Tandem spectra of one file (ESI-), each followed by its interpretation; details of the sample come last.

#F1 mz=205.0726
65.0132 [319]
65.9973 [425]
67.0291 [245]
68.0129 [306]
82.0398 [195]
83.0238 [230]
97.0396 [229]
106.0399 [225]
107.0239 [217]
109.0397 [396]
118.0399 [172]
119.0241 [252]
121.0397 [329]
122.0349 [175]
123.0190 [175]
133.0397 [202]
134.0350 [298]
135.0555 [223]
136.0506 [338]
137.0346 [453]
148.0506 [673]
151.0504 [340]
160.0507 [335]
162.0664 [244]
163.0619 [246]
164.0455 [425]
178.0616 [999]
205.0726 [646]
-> Best ion formula, uncertain: C9H9N4O2-. Another ion of the same compound would help confirm this. (p = 0.61). Observed at 24.9 min. Collision energy 35.

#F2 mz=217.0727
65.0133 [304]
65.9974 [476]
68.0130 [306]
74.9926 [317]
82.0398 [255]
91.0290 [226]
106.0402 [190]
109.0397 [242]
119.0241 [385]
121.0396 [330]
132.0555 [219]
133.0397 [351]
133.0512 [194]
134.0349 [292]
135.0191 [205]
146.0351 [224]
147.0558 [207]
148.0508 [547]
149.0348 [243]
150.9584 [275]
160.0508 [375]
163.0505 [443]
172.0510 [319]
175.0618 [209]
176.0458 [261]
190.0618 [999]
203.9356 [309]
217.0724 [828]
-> Best ion formula, uncertain: C10H9N4O2-. May be an in-source fragment. (p = 0.78). Observed at 24.1 min. Collision energy 35.

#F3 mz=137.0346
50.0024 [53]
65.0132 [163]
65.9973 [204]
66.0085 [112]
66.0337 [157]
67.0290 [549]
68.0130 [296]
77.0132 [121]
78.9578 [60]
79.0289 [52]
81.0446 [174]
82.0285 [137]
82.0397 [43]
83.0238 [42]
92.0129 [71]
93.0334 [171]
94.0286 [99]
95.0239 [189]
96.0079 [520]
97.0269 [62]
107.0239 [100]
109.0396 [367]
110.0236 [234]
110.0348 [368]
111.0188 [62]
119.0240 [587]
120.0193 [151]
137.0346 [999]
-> Fragment formulas: 110.0236 C5H4NO2-, 109.0396 C5H5N2O-, 96.0079 C4H2NO2-, 68.0130 C3H2NO-, 67.0290 C3H3N2-, 65.9973 C3NO-. Formula only (level 4): ion C6H5N2O2-; adduct uncertain. Observed at 24.7 min. Collision energy 35.

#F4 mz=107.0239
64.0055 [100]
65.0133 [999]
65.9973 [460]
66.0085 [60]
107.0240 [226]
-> Assigned ions: 65.9973 C3NO-, 65.0133 C3HN2-. Composition C5H3N2O-; not identified further. (p = 1.00). Observed at 24.8 min. Collision energy 35.

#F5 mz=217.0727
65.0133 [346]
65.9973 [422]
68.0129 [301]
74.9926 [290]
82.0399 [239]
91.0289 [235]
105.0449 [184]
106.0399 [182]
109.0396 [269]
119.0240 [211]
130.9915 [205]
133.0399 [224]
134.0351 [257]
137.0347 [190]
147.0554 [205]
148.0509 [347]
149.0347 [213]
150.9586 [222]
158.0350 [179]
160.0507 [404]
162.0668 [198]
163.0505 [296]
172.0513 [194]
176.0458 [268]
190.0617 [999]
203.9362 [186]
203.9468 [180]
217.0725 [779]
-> Best ion formula, uncertain: C10H9N4O2-. May be an in-source fragment. (p = 0.86). Observed at 24.7 min. Collision energy 35.

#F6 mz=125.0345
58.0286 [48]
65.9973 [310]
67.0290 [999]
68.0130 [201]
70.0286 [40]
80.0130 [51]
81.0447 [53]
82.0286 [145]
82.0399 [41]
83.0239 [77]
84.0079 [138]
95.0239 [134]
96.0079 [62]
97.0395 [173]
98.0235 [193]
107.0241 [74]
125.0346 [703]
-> Best ion formula, uncertain: C5H5N2O2-. Another ion of the same compound would help confirm this. (p = 0.80). Observed at 24.6 min. Collision energy 35.

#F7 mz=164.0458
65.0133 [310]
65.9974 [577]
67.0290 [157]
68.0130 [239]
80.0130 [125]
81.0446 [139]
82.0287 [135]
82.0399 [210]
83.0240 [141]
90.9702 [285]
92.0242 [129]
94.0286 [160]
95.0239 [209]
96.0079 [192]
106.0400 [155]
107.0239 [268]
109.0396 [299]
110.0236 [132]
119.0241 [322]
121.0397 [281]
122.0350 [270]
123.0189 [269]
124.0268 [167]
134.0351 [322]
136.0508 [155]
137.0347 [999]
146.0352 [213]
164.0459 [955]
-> Fragments: 137.0347 C6H5N2O2-, 134.0351 C6H4N3O-, 65.9974 C3NO-. Formula only (level 4): ion C7H6N3O2-; adduct uncertain. Observed at 24.3 min. Collision energy 35.

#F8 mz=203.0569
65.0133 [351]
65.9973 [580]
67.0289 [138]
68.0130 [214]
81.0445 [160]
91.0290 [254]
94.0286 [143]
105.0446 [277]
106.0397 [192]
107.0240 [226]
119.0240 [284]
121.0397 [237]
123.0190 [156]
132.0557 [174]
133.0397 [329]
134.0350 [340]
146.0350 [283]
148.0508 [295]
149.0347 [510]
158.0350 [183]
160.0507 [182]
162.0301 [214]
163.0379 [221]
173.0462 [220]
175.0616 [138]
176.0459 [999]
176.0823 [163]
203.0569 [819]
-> Assigned ions: 176.0459 C8H6N3O2-, 149.0347 C7H5N2O2-, 65.9973 C3NO-, 65.0133 C3HN2-. Precursor ion composition C9H7N4O2-; no structure assigned. Observed at 24.4 min. Collision energy 35.

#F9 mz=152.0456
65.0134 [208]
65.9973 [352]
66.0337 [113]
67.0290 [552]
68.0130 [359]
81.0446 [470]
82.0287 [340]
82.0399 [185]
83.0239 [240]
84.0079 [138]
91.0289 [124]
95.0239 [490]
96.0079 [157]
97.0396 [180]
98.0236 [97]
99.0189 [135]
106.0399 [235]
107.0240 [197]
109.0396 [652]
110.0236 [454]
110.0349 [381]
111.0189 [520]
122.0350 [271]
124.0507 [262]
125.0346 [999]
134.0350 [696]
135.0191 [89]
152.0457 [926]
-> Best ion formula, uncertain: C6H6N3O2-. (p = 0.77). Observed at 24.4 min. Collision energy 35.

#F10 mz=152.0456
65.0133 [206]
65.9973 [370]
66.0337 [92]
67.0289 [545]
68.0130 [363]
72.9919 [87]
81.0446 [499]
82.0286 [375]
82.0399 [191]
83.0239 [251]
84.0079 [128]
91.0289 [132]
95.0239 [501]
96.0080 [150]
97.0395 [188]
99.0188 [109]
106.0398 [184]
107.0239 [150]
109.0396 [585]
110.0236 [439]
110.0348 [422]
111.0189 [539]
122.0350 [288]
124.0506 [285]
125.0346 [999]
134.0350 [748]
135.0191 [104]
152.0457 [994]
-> Best ion formula, uncertain: C6H6N3O2-. (p = 0.77). Observed at 24.8 min. Collision energy 35.

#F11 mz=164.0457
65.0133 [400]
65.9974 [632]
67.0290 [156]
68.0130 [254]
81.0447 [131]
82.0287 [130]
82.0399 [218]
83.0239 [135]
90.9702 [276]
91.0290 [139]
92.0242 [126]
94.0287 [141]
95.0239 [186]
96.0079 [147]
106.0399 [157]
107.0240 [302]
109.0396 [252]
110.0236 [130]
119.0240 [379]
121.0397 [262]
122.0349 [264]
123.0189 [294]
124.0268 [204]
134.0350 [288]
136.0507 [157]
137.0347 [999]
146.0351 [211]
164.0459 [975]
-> Level 4: C7H6N3O2-. Observed at 24.9 min. Collision energy 35.

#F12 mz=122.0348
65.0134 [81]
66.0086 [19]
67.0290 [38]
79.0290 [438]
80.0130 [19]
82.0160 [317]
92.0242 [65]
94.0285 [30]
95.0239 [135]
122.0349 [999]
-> Likely formula C5H5N3O ([M-H]-, ion C5H4N3O-). (p = 0.98). Observed at 24.1 min. Collision energy 35.

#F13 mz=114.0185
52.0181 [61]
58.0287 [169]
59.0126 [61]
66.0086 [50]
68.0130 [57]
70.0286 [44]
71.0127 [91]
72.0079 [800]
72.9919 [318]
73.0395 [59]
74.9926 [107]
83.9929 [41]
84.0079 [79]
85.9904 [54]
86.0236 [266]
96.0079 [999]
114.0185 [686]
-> Composition C4H4NO3-; not identified further. (p = 0.92). Observed at 24.9 min. Collision energy 35.

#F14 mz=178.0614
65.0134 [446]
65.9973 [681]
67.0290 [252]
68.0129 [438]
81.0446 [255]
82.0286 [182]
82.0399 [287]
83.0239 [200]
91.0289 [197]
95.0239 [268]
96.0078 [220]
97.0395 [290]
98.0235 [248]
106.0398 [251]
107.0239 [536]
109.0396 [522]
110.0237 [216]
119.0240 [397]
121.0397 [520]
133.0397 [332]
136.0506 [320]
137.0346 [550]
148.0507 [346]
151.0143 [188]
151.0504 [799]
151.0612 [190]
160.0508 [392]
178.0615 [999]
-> Main product ions: 151.0504 C7H7N2O2-, 137.0346 C6H5N2O2-, 107.0239 C5H3N2O-, 65.9973 C3NO-. Best ion formula, uncertain: C8H8N3O2-. (p = 0.85). Observed at 24.4 min. Collision energy 35.

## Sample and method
Acquired on: Q Exactive
Run type: standard
Material: standard mix of compounds in water
Method: HILIC negative mode DDA
Sample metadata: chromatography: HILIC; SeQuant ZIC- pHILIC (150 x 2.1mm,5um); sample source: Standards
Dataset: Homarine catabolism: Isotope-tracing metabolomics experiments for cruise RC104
